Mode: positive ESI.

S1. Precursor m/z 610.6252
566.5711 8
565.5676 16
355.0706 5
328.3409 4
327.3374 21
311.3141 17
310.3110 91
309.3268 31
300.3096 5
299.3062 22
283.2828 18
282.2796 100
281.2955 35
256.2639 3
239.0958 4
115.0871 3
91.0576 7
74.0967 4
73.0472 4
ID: Composition C38H80N3O2+; not identified further. This ion alone may not settle the call. It comes off at 7.4 min.
Peak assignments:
565.5676 C36H73N2O2+ (C2H7N lost)
327.3374 C20H43N2O+
310.3110 C20H40NO+
309.3268 C20H41N2+
299.3062 C18H39N2O+
282.2796 C18H36NO+
281.2955 C18H37N2+
74.0967 C4H12N+

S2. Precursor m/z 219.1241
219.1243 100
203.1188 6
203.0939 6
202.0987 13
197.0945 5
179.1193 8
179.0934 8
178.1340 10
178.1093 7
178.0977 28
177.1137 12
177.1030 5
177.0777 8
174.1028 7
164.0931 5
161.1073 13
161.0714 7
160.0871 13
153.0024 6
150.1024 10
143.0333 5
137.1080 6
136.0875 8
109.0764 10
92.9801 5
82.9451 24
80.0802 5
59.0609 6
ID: Composition C11H15N4O+; not identified further. It comes off at 7.5 min.
Peak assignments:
219.1243 C11H15N4O+ precursor
203.0939 C10H11N4O+ (CH4 lost)
202.0987 C11H12N3O+ (NH3 lost)
179.0934 C8H11N4O+ (C3H4 lost)
178.0977 C9H12N3O+ (C2H3N lost)
177.1030 C10H13N2O+ (CH2N2 lost)
177.0777 C8H9N4O+ (C3H6 lost)
174.1028 C10H12N3+ (CH3NO lost)
161.1073 C10H13N2+ (CH2N2O lost)
161.0714 C9H9N2O+ (C2H6N2 lost)
160.0871 C9H10N3+ (C2H5NO lost)
150.1024 C8H12N3+ (C3H3NO lost)
137.1080 C8H13N2+ (C3H2N2O lost)
136.0875 C7H10N3+ (C4H5NO lost)
109.0764 C6H9N2+
59.0609 C2H7N2+

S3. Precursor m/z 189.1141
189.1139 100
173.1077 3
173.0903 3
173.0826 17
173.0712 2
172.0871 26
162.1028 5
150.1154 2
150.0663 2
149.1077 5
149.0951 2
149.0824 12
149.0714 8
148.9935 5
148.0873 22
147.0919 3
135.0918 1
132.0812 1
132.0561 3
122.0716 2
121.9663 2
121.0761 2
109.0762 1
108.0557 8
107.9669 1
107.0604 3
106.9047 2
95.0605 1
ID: Composition C10H13N4+; not identified further. It comes off at 7.7 min.
Peak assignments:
189.1139 C10H13N4+ precursor
173.0826 C9H9N4+ (CH4 lost)
172.0871 C10H10N3+ (NH3 lost)
162.1028 C9H12N3+ (HCN lost)
149.1077 C9H13N2+ (CN2 lost)
149.0824 C7H9N4+ (C3H4 lost)
148.0873 C8H10N3+ (C2H3N lost)
147.0919 C9H11N2+ (CH2N2 lost)
132.0812 C9H10N+ (CH3N3 lost)
132.0561 C7H6N3+ (C3H7N lost)
122.0716 C6H8N3+ (C4H5N lost)
121.0761 C7H9N2+ (C3H4N2 lost)
108.0557 C5H6N3+ (C5H7N lost)
107.0604 C6H7N2+ (C4H6N2 lost)

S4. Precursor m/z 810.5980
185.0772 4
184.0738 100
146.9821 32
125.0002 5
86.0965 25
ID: Likely formula C46H84NO8P ([M+H]+, ion C46H85NO8P+). It comes off at 7.7 min.
Peak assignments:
184.0738 C5H15NO4P+
125.0002 C2H6O4P+
86.0965 C5H12N+

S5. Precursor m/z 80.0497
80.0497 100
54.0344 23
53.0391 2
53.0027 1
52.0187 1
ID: Composition C5H6N+; not identified further. May be an in-source fragment. It comes off at 7.7 min.
Peak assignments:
80.0497 C5H6N+ precursor
54.0344 C3H4N+ (C2H2 lost)
53.0391 C4H5+ (HCN lost)
52.0187 C3H2N+ (C2H4 lost)

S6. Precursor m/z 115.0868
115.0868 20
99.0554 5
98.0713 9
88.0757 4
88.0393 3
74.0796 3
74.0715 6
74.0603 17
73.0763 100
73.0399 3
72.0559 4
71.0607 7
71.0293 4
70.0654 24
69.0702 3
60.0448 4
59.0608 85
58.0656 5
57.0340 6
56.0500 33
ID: Likely formula C5H10N2O ([M+H]+, ion C5H11N2O+). It comes off at 7.7 min.
Possible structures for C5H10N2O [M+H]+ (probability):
N-(1-aminopropylidene)acetamide, CCC(N)=NC(C)=O 12%
N-ethanimidoyl-N-methylacetamide, CC(=N)N(C)C(C)=O 5%
something else 83%
Peak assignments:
115.0868 C5H11N2O+ precursor
99.0554 C4H7N2O+ (CH4 lost)
88.0757 C4H10NO+ (HCN lost)
74.0603 C3H8NO+ (C2H3N lost)
73.0763 C3H9N2+ (C2H2O lost)
71.0607 C3H7N2+ (C2H4O lost)
70.0654 C4H8N+ (CH3NO lost)
60.0448 C2H6NO+ (C3H5N lost)
59.0608 C2H7N2+ (C3H4O lost)
58.0656 C3H8N+ (C2H3NO lost)
57.0340 C3H5O+ (C2H6N2 lost)
56.0500 C3H6N+ (C2H5NO lost)

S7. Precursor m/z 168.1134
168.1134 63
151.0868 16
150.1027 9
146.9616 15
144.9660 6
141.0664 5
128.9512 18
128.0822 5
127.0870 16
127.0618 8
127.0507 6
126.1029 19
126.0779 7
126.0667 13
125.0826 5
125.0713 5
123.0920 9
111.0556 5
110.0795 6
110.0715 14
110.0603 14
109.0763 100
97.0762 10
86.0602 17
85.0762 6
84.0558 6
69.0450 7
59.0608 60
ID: Composition C8H14N3O+; not identified further. It comes off at 7.7 min.
Peak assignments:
168.1134 C8H14N3O+ precursor
151.0868 C8H11N2O+ (NH3 lost)
150.1027 C8H12N3+ (H2O lost)
128.0822 C5H10N3O+ (C3H4 lost)
127.0870 C6H11N2O+ (C2H3N lost)
126.1029 C6H12N3+ (C2H2O lost)
126.0667 C5H8N3O+ (C3H6 lost)
125.0713 C6H9N2O+ (C2H5N lost)
123.0920 C7H11N2+ (CH3NO lost)
111.0556 C5H7N2O+ (C3H7N lost)
110.0715 C5H8N3+ (C3H6O lost)
110.0603 C6H8NO+ (C2H6N2 lost)
109.0763 C6H9N2+ (C2H5NO lost)
97.0762 C5H9N2+ (C3H5NO lost)
86.0602 C4H8NO+ (C4H6N2 lost)
85.0762 C4H9N2+ (C4H5NO lost)
84.0558 C3H6N3+ (C5H8O lost)
69.0450 C3H5N2+ (C5H9NO lost)
59.0608 C2H7N2+

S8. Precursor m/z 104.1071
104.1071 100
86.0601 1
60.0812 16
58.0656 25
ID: [M]+ of C5H14NO: Choline, C[N+](C)(C)CCO. Class: Organonitrogen compounds. It comes off at 8.1 min.
Possible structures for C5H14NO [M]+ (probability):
Choline, C[N+](C)(C)CCO 92%
something else 8%
Peak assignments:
104.1071 C5H14NO+ precursor
60.0812 C3H10N+ protonated trimethylamine
58.0656 C3H8N+ dimethyliminium

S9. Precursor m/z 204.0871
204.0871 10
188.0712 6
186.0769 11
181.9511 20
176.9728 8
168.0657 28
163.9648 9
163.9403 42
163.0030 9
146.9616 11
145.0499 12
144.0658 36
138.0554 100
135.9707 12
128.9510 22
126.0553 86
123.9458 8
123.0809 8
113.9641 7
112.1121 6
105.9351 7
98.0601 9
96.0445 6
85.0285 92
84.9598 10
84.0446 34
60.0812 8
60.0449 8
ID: Composition C8H14NO5+; not identified further. It comes off at 8.2 min.
Possible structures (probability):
N-Acetyl-glucopyranosylamine, CC(=O)NC1OC(CO)C(O)C(O)C1O as [M+H-H2O]+ 8%
CC1=NC2C(O1)OC(CO)C(O)C2O as [M+H]+ 5%
N-acetylglucosamine, CC(=O)NC1C(O)OC(CO)C(O)C1O as [M+H-H2O]+ 5%
CC(=O)NC1C2OCC(O2)C(O)C1O as [M+H]+ 4%
something else 78%
Peak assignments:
204.0871 C8H14NO5+ precursor
186.0769 C8H12NO4+ (H2O lost)
168.0657 C8H10NO3+ (2 H2O lost)
145.0499 C6H9O4+ (C2H5NO lost)
144.0658 C6H10NO3+ (C2H4O2 lost)
138.0554 C7H8NO2+ (CH6O3 lost)
126.0553 C6H8NO2+ (C2H6O3 lost)
98.0601 C5H8NO+
96.0445 C5H6NO+
85.0285 C4H5O2+
84.0446 C4H6NO+
60.0812 C3H10N+
60.0449 C2H6NO+

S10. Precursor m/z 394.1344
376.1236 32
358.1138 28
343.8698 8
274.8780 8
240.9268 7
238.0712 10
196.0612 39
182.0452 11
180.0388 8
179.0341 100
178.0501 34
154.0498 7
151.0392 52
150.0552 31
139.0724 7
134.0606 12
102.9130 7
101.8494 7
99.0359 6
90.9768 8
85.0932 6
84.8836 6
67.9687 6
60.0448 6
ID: Composition C15H24NO11+; not identified further. It comes off at 8.6 min.
Peak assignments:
376.1236 C15H22NO10+ (H2O lost)
358.1138 C15H20NO9+ (2 H2O lost)
196.0612 C9H10NO4+
182.0452 C8H8NO4+
179.0341 C9H7O4+
178.0501 C9H8NO3+
154.0498 C7H8NO3+
151.0392 C8H7O3+
150.0552 C8H8NO2+
134.0606 C8H8NO+
60.0448 C2H6NO+

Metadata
Organism: Mus musculus
Instrument: Q Exactive
Sample: time: 10 weeks; material: blood plasma
Dataset: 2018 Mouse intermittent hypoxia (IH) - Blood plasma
Keywords: intermittent hypoxia, Blood plasma
